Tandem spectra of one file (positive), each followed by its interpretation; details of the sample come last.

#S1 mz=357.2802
107.084		8.7 C8H11+
109.101		11.1 C8H13+
121.099		9.7
131.083		9.5
133.100		8.5 C10H13+
141.071		8.3 C11H9+
147.116		14.0 C11H15+
159.115		15.6 C12H15+
161.131		10.2 C12H17+
173.134		12.8 C13H17+
175.151		11.5
311.240		8.1 C22H31O+
339.332		9.7
357.280		100.0 precursor
-> Composition C24H37O2+; not identified further. Confidence 0.94. Observed at 480 s.

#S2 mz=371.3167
89.059		16.1
95.086		9.1 C7H11+
97.101		7.6 C7H13+
111.116		7.5 C8H15+
135.117		9.8 C10H15+
153.128		6.5 C10H17O+
185.154		6.4 C11H21O2+
199.169		7.4 C12H23O2+
247.244		24.9
265.253		100.0 C18H33O+
266.256		21.9
283.264		40.0 C18H35O2+
284.270		6.5
335.296		7.1
-> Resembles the [M+H]+ spectrum of MG 18:1 (m/z 357.2999); the precursor differs by +CH2. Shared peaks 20, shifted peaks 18. That gives C22H42O4 ([M+H]+). Reads as one more CH2 (methylated form or homolog). The formula is firmer than the structure. Observed at 461 s.

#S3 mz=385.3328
95.084		7.4 C7H11+
97.101		11.1 C7H13+
103.075		20.4 C5H11O2+
121.101		7.1 C9H13+
135.117		13.9 C10H15+
153.127		6.6 C10H17O+
163.149		7.4 C12H19+
181.158		9.4 C12H21O+
227.201		6.9 C14H27O2+
247.241		32.6
265.254		100.0 C18H33O+
266.256		12.6
283.264		31.2 C18H35O2+
349.314		11.5
-> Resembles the [M+H]+ spectrum of MG 18:1 (m/z 357.2999); the precursor differs by +C2H4. (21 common, 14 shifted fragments) That gives C23H44O4 ([M+H]+). Most simply C2H4 more (chain two carbons longer, or two methyls), position undetermined. The link is tentative. Observed at 475 s.

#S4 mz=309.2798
83.085		68.9 C6H11+
95.086		39.6 C7H11+
97.102		100.0 C7H13+
109.102		18.9 C8H13+
111.116		49.6 C8H15+
125.132		17.4 C9H17+
133.102		23.2 C10H13+
135.116		16.4 C10H15+
147.118		20.3 C11H15+
161.135		16.6
175.147		15.8
273.260		30.7 C20H33+
291.269		64.5 C20H35O+
292.275		16.5
-> Composition C20H37O2+; not identified further. Likely class: Fatty Acyls. May be an in-source fragment. Confidence 1.00. Observed at 463 s.

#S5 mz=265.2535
81.068		9.5
83.085		12.8 C6H11+
93.070		8.0 C7H9+
95.085		8.4 C7H11+
99.087		5.6
107.087		9.8 C8H11+
109.101		11.4 C8H13+
111.077		10.7
121.097		6.8
135.117		23.2 C10H15+
163.146		13.2
247.241		13.8 C18H31+
248.253		7.1
265.253		100.0 precursor
-> Composition C18H33O+; not identified further. May be an in-source fragment. Confidence 0.99. Observed at 474 s.

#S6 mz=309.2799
83.085		94.1 C6H11+
95.085		30.9 C7H11+
97.101		100.0 C7H13+
111.117		63.9 C8H15+
121.101		25.2 C9H13+
123.116		28.5 C9H15+
125.132		56.2 C9H17+
147.117		28.5 C11H15+
165.128		25.6 C11H17O+
193.160		29.2 C13H21O+
207.173		23.7 C14H23O+
273.261		75.0 C20H33+
291.269		86.8 C20H35O+
309.278		29.2 precursor
-> Composition C20H37O2+; not identified further. Likely class: Fatty Acyls. May be an in-source fragment. Confidence 1.00. Observed at 462 s.

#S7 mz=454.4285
236.240		13.6
264.270		100.0 C18H34N+
265.275		18.2
282.280		13.4 C18H36NO+
413.261		7.2
414.273		5.8
436.416		40.5 C28H54NO2+
437.421		13.1
451.345		4.6
452.369		5.2
-> [M+H]+ of Cer 28:1;O2, C28H55NO3 (rule-based lipid annotation). Only the total of carbons and double bonds is known. Observed at 492 s.

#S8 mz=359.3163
81.070		21.1 C6H9+
83.085		18.6 C6H11+
85.101		22.5 C6H13+
95.085		23.4 C7H11+
97.101		20.6 C7H13+
109.100		27.7 C8H13+
123.116		15.0 C9H15+
137.133		7.6 C10H17+
249.260		8.9 C18H33+
267.270		82.9 C18H35O+
268.274		22.2
285.278		11.7 C18H37O2+
341.306		100.0 C21H41O3+
342.309		24.8
-> C21H42O4, [M+H]+: MG 18:0 or an isomer (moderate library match). Belongs to monoacylglycerol. Observed at 460 s.

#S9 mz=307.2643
81.070		26.4 C6H9+
95.085		31.0 C7H11+
109.101		28.6 C8H13+
121.102		4.5 C9H13+
123.117		23.5 C9H15+
137.132		13.4 C10H17+
151.148		5.8 C11H19+
165.129		4.8 C11H17O+
177.165		4.7 C13H21+
179.143		5.5 C12H19O+
243.212		11.2 C18H27+
261.222		25.2 C18H29O+
262.224		6.4
307.264		100.0 precursor
-> [M+H]+ of FA 18:3 ethyl ester, C20H34O2; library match, given at the level the spectrum supports. Double-bond position and branching are not determined. Belongs to fatty acid ester. Observed at 476 s.

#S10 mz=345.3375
75.044		72.8 C3H7O2+
85.100		23.4 C6H13+
93.054		100.0 C3H9O3+
99.117		10.3 C7H15+
113.132		6.3 C8H17+
-> Lipid MG O-18:0 (C21H44O3, [M+H]+); chains and positions are not fixed. Confidence 0.97. Observed at 483 s.

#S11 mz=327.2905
81.070		8.6 C6H9+
83.084		8.4 C6H11+
95.084		6.5
97.100		10.8 C7H13+
109.103		9.0 C8H13+
111.116		9.3 C8H15+
123.117		8.6 C9H15+
141.128		35.9 C9H17O+
245.229		13.0
253.252		11.2 C17H33O+
263.237		10.1 C18H31O+
281.248		13.7 C18H33O2+
299.258		100.0 C18H35O3+
300.263		22.1
-> Likely formula C20H38O3 ([M+H]+, ion C20H39O3+). Confidence 0.98. Observed at 457 s.
Structure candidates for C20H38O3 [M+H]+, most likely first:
  25% ethyl 10-oxooctadecanoate, CCCCCCCCC(=O)CCCCCCCCC(=O)OCC
  75% none of these

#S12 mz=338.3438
81.070		2.9 C6H9+
83.086		6.6 C6H11+
95.085		3.6 C7H11+
97.101		6.1 C7H13+
111.117		4.2 C8H15+
114.092		3.6 C6H12NO+
121.102		3.1 C9H13+
128.108		3.2 C7H14NO+
135.118		4.0 C10H15+
149.133		3.3 C11H17+
303.306		6.8 C22H39+
321.317		16.7 C22H41O+
322.320		3.9
338.344		100.0 precursor
-> Lipid FA 22:1 amide (C22H43NO, [M+H]+), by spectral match. Class: fatty acid amide. Observed at 496 s.

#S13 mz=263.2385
81.068		15.3 C6H9+
85.103		7.0 C6H13+
96.089		8.0
109.101		28.8 C8H13+
119.087		12.3 C9H11+
133.138		9.0
137.097		9.5 C9H13O+
137.131		15.3 C10H17+
161.085		7.3
161.133		7.8 C12H17+
203.063		9.0
217.103		7.5
245.229		49.4 C18H29+
263.237		100.0 precursor
-> Composition C18H31O+; not identified further. Confidence 0.98. Observed at 495 s.

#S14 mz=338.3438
83.085		4.9 C6H11+
95.085		3.5 C7H11+
97.102		5.9 C7H13+
100.076		2.8 C5H10NO+
109.101		2.4 C8H13+
111.118		3.2 C8H15+
114.092		2.5 C6H12NO+
121.101		3.2 C9H13+
135.117		2.9 C10H15+
240.234		2.6 C15H30NO+
303.307		7.2 C22H39+
321.317		16.5 C22H41O+
322.322		3.8
338.344		100.0 precursor
-> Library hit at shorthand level: FA 22:1 amide | C22H43NO | [M+H]+. (fatty acid amide). Observed at 495 s.

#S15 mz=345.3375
75.044		76.4 C3H7O2+
85.100		28.0 C6H13+
93.054		100.0 C3H9O3+
94.059		4.1
99.116		4.5 C7H15+
113.133		9.2 C8H17+
127.147		4.5 C9H19+
169.196		4.2 C12H25+
307.265		5.9
-> Lipid MG O-18:0 (C21H44O3, [M+H]+); chains and positions are not fixed. Confidence 0.96. Observed at 482 s.

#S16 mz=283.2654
81.069		18.2 C6H9+
83.084		31.3 C6H11+
95.087		16.7 C7H11+
97.066		15.6 C6H9O+
97.101		18.3 C7H13+
111.118		20.4 C8H15+
121.102		22.7 C9H13+
135.118		32.8 C10H15+
149.130		17.2
163.149		24.2
219.211		97.3 C16H27+
237.223		100.0 C16H29O+
238.225		27.8
283.265		84.9 precursor
-> Composition C18H35O2+; not identified further. Likely class: Fatty Acyls. Confidence 1.00. Observed at 491 s.

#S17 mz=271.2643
81.071		7.7 C6H9+
83.086		16.0 C6H11+
85.101		12.0 C6H13+
89.061		12.2
95.086		5.7 C7H11+
97.067		9.8 C6H9O+
103.076		22.9 C5H11O2+
111.118		6.7 C8H15+
125.093		6.8
139.115		10.7
149.129		5.2
201.187		5.8
230.139		6.4
271.266		100.0 precursor
-> Composition C17H35O2+; not identified further. Likely class: Fatty Acyls. Confidence 1.00. Observed at 466 s.
Structure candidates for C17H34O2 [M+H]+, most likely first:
  11% Methyl hexadecanoate, CCCCCCCCCCCCCCCC(=O)OC
  89% none of these

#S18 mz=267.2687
81.068		52.4 C6H9+
83.085		32.5 C6H11+
85.101		97.4 C6H13+
95.085		100.0 C7H11+
97.101		42.4 C7H13+
98.104		6.8
99.114		12.0
109.101		62.5 C8H13+
110.105		4.4
111.117		14.9 C8H15+
113.128		6.0
123.117		18.4 C9H15+
151.151		6.0
199.205		4.4 C13H27O+
-> Composition C18H35O+; not identified further. Likely class: Fatty Acyls. Confidence 1.00. Observed at 482 s.
Structure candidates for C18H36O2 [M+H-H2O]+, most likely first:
  10% stearic acid, CCCCCCCCCCCCCCCCCC(=O)O
  90% none of these

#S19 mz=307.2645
81.069		19.5 C6H9+
95.086		30.3 C7H11+
109.101		31.0 C8H13+
123.117		27.5 C9H15+
135.117		5.4 C10H15+
137.097		4.7 C9H13O+
137.133		14.3 C10H17+
151.147		5.8 C11H19+
165.129		4.7 C11H17O+
191.144		4.9 C13H19O+
243.211		15.3 C18H27+
261.222		31.2 C18H29O+
262.225		4.8
307.264		100.0 precursor
-> C20H34O2, seen as [M+H]+: FA 18:3 ethyl ester. (fatty acid ester). Observed at 477 s.

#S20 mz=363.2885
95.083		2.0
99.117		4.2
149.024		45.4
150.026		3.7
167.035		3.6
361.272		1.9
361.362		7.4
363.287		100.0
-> Not annotated. Observed at 470 s.

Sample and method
Organism or sample type: Homo sapiens
Mass spectrometer: impact
Preparation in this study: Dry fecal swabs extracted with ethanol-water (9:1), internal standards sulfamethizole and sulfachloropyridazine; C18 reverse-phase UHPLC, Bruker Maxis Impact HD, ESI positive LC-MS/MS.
Clinical group: healthy
Method: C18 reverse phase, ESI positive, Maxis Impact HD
Extract: ethanol-water (9:1)
Material: feces
Time: day 2
Study: Malawi Legume Study
Tags: Stool, metabolomics
Repository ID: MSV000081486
